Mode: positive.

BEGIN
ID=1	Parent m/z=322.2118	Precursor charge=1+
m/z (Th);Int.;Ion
177.0543;999;C10H9O3+
72.0807;598;C4H10N+
145.0282;588;C9H5O2+
234.1121;537;C13H16NO3+ (C4H12N2 lost)
322.2128;391;C17H28N3O3+ precursor
305.1854;330;C17H25N2O3+ (NH3 lost)
117.0333;174;C8H5O+
251.1374;92;
149.0599;58;C9H9O2+
89.0386;48;C7H5+
129.1386;43;C7H17N2+
195.1461;40;
225.2648;39;
74.9915;35;
END
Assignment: Likely formula C17H27N3O3 ([M+H]+, ion C17H28N3O3+). (p = 0.98). tR 1.1 min.
Ranked candidates for C17H27N3O3 [M+H]+: COc1cc(C=CC(=O)NCCCNCCCCN)ccc1O (in silico) (0.18); COc1cc(C=CC(=O)NCCCCNCCCN)ccc1O (0.16); other (0.66)

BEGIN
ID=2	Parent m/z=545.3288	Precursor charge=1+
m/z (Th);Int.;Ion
84.0806;999;C5H10N+
129.1020;970;C6H13N2O+
86.0962;783;C5H12N+
545.3287;400;C24H45N6O8+ precursor
246.1812;172;C11H24N3O3+
102.0551;128;C4H8NO2+
70.0651;123;C4H8N+
84.0444;96;C4H6NO+
187.0706;86;C7H11N2O4+
159.0761;86;C6H11N2O3+
242.1873;82;
141.0655;79;C6H9N2O2+
359.2656;76;C17H35N4O4+
206.7890;70;
69.0698;65;C5H9+
101.1075;61;C5H13N2+
201.0504;61;C7H9N2O5+
250.2829;59;
143.1425;55;C9H19O+
96.0444;52;C5H6NO+
58.9762;47;
52.9610;44;
END
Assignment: Likely formula C24H44N6O8 ([M+H]+, ion C24H45N6O8+). (p = 0.96). tR 3.5 min.
Ranked candidates for C24H44N6O8 [M+H]+: CCC(C)C(NC(=O)C(CCC(=O)O)NC(=O)CN)C(=O)NC(CCCCN)C(=O)NC(C(=O)O)C(C)C (in silico) (0.18); other (0.82)

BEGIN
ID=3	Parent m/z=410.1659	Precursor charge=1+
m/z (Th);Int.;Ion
110.0711;999;C5H8N3+
295.1034;381;C12H15N4O5+
156.0765;115;C6H10N3O2+
410.1668;99;C17H24N5O7+ precursor
267.1072;86;
249.0978;75;C11H13N4O3+
392.1562;74;C17H22N5O6+ (H2O lost)
207.0876;66;C9H11N4O2+
88.0393;56;C3H6NO2+
93.0446;51;C5H5N2+
70.0651;42;C4H8N+
83.0605;41;C4H7N2+
190.0607;39;
200.9909;37;
296.1754;37;
END
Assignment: Likely formula C17H23N5O7 ([M+H]+, ion C17H24N5O7+). (p = 0.98). tR 1.1 min.
Ranked candidates for C17H23N5O7 [M+H]+: CC(=O)NC(CC(=O)O)C(=O)NC(Cc1cnc[nH]1)C(=O)N1CCCC1C(=O)O (in silico) (0.22); other (0.78)

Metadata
Sample origin: Mus musculus
Acquired on: Q Exactive
Study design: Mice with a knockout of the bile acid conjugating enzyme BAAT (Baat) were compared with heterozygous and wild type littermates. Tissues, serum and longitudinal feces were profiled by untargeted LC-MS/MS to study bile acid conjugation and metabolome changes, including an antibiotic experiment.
Material: jejunum
Genotype: wild type
Extract: 70% methanol
Dataset: BAAT knockout mouse metabolome
Keywords: Mouse, bile acid, BAAT
